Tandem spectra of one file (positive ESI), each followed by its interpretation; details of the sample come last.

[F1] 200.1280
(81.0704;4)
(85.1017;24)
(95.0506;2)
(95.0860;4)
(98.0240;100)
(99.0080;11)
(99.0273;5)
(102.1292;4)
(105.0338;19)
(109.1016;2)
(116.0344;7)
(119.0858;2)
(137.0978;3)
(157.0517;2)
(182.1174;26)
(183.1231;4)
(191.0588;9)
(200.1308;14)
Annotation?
Composition C10H18NO3+; not identified further. Likely class: Fatty Acyls. Confidence 1.00. RT 226 s.
Fragment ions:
182.1174 C10H16NO2+ loss of H2O
116.0344 C4H6NO3+ loss of C6H12
105.0338 C7H5O+ loss of C3H13NO2
99.0080 C4H3O3+
98.0240 C4H4NO2+
95.0860 C7H11+
85.1017 C6H13+
81.0704 C6H9+

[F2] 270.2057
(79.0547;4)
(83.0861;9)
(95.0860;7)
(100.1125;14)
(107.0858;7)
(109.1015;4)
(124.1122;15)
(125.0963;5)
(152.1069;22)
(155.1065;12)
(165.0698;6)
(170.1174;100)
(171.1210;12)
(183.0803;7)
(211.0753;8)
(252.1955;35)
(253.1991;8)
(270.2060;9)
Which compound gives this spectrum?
Ion C15H28NO3+, likely [M+H]+ of C15H27NO3; structure open. Confidence 0.93. RT 227 s.
Fragment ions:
270.2060 C15H28NO3+ precursor
252.1955 C15H26NO2+ loss of H2O
170.1174 C9H16NO2+
155.1065 C9H15O2+
152.1069 C9H14NO+
124.1122 C8H14N+
107.0858 C8H11+
100.1125 C6H14N+
95.0860 C7H11+
83.0861 C6H11+

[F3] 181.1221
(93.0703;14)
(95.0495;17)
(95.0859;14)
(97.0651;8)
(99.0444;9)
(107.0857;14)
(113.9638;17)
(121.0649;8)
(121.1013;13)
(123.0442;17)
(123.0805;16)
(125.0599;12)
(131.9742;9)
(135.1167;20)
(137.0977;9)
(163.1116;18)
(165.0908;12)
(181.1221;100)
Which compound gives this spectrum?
Composition C11H17O2+; not identified further. Confidence 1.00. RT 236 s.
Fragment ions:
181.1221 C11H17O2+ precursor
165.0908 C10H13O2+ loss of CH4
163.1116 C11H15O+ loss of H2O
135.1167 C10H15+ loss of CH2O2
125.0599 C7H9O2+ loss of C4H8
123.0442 C7H7O2+ loss of C4H10
121.0649 C8H9O+ loss of C3H8O
107.0857 C8H11+ loss of C3H6O2
99.0444 C5H7O2+ loss of C6H10
97.0651 C6H9O+ loss of C5H8O
95.0859 C7H11+ loss of C4H6O2
95.0495 C6H7O+ loss of C5H10O
93.0703 C7H9+ loss of C4H8O2

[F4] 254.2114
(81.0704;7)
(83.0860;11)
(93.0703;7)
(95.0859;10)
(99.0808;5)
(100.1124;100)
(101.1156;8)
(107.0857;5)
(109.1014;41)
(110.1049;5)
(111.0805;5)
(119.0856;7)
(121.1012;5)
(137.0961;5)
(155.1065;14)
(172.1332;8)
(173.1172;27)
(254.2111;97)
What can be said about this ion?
Composition C15H28NO2+; not identified further. Confidence 0.99. RT 248 s.
Fragment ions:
254.2111 C15H28NO2+ precursor
172.1332 C9H18NO2+ loss of C6H10
155.1065 C9H15O2+ loss of C6H13N
137.0961 C9H13O+
119.0856 C9H11+
111.0805 C7H11O+
109.1014 C8H13+
107.0857 C8H11+
100.1124 C6H14N+
99.0808 C6H11O+
95.0859 C7H11+
93.0703 C7H9+
83.0860 C6H11+
81.0704 C6H9+

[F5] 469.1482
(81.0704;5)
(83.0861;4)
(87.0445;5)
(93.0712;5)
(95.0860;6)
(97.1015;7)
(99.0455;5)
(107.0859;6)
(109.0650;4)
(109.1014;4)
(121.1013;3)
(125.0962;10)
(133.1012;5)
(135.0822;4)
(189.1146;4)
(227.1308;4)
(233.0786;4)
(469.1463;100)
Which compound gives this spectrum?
Best ion formula, uncertain: C23H26NaO9+. Confidence 0.67. RT 259 s.
Fragment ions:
469.1463 C23H26NaO9+ precursor
233.0786 C11H14NaO4+
109.1014 C8H13+
109.0650 C7H9O+
107.0859 C8H11+
97.1015 C7H13+
95.0860 C7H11+
87.0445 C4H7O2+
83.0861 C6H11+
81.0704 C6H9+

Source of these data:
Listed for the study as a whole: Homo sapiens, environmental samples
MS platform: Orbitrap (Q-Exactive)
Preparation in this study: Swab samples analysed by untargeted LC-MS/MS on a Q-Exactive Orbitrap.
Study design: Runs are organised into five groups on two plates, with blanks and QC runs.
This injection: material: swab
MassIVE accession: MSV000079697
